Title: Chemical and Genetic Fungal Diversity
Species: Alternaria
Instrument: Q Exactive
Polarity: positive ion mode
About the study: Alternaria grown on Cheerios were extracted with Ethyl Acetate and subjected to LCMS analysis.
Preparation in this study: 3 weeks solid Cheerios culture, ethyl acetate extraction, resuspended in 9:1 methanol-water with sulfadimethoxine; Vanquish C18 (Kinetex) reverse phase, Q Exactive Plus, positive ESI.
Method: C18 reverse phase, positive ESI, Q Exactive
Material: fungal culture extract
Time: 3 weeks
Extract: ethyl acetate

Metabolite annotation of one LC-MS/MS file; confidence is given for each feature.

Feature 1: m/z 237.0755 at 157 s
strong (>30%): 173.096 195.028 [C9H7O5+ (loss of C3H6)] 207.065 [C11H11O4+ (loss of CH2O)]
medium (5-30%): 131.085 [C10H11+ (loss of C2H2O5)] 145.101 149.036 150.025 151.039 [C8H7O3+ (loss of C4H6O2)] 159.080 [C11H11O+ (loss of CH2O4)] 163.075 [C10H11O2+ (loss of C2H2O3)] 177.090 189.054 [C11H9O3+ (loss of CH4O2)] 191.070 [C11H11O3+ (loss of CH2O2)] 191.105 195.113 196.094 201.090 209.130 219.064 [C12H11O4+ (loss of H2O)] 219.098 220.109 237.073 [C12H13O5+ (precursor)]
Call: C12H13O5+; most likely C12H12O5 as [M+H]+. No structure assigned. (p = 0.72)

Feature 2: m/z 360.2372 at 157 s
strong (>30%): 146.117 [C7H16NO2+] 360.237 [C18H34NO6+ (precursor)]
medium (5-30%): 81.070 [C6H9+] 84.081 [C5H10N+] 102.091 [C5H12NO+] 106.086 [C4H12NO2+] 115.039 [C5H7O3+] 123.117 [C9H15+] 159.065 [C7H11O4+] 220.118 [C9H18NO5+ (loss of C9H16O)] 234.112 260.149 [C12H22NO5+ (loss of C6H12O)] 319.078
weak (<5%): 86.096 [C5H12N+] 88.076 [C4H10NO+] 147.121 168.101 [C9H14NO2+ (loss of C9H20O4)] 172.132 [C9H18NO2+ (loss of C9H16O4)] 198.113 [C10H16NO3+ (loss of C8H18O3)] 252.123 261.153 264.122
Call: C18H34NO6+; most likely C18H33NO6 as [M+H]+. No structure assigned. Class: Fatty Acyls. (p = 0.96).
Possible structures for C18H33NO6 [M+H]+ (probability): COC(=O)CCC(=O)OCCOCCN1C(C)(C)CC(O)CC1(C)C (in silico), p=0.13 | COC(=O)CCC(=O)OC1CC(C)(C)N(OCC(C)(C)O)C(C)(C)C1, p=0.07 | not listed, p=0.80

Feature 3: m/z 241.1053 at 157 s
strong (>30%): 181.086 [C10H13O3+ (loss of C2H4O2)]
medium (5-30%): 84.081 107.085 [C8H11+ (loss of C4H6O5)] 117.070 [C9H9+ (loss of C3H8O5)] 135.080 [C9H11O+ (loss of C3H6O4)] 140.016 154.032 163.075 [C10H11O2+ (loss of C2H6O3)] 165.089 167.070 [C9H11O3+ (loss of C3H6O2)] 177.090 [C11H13O2+ (loss of CH2O2 + H2O)] 182.027 182.044 191.117 195.100 196.042 198.112 199.115 200.039 200.068 [C9H12O5+•] 205.086 [C12H13O3+ (loss of 2 H2O)] 223.094
Call: C12H17O5+; most likely C12H16O5 as [M+H]+. No structure assigned. (p = 0.94).
Possible structures for C12H16O5 [M+H]+ (probability): 2-carboxyethyl-5-furanpentanoic acid, O=C(O)CCCCc1ccc(CCC(=O)O)o1, p=0.11 | 3,4-dimethyl-5-carboxyethyl-2-furanpropanoic acid, Cc1c(CCC(=O)O)oc(CCC(=O)O)c1C, p=0.08 | 3-methyl-5-carboxypropyl-2-furanpropanoic acid, Cc1cc(CCCC(=O)O)oc1CCC(=O)O, p=0.04 | not listed, p=0.77
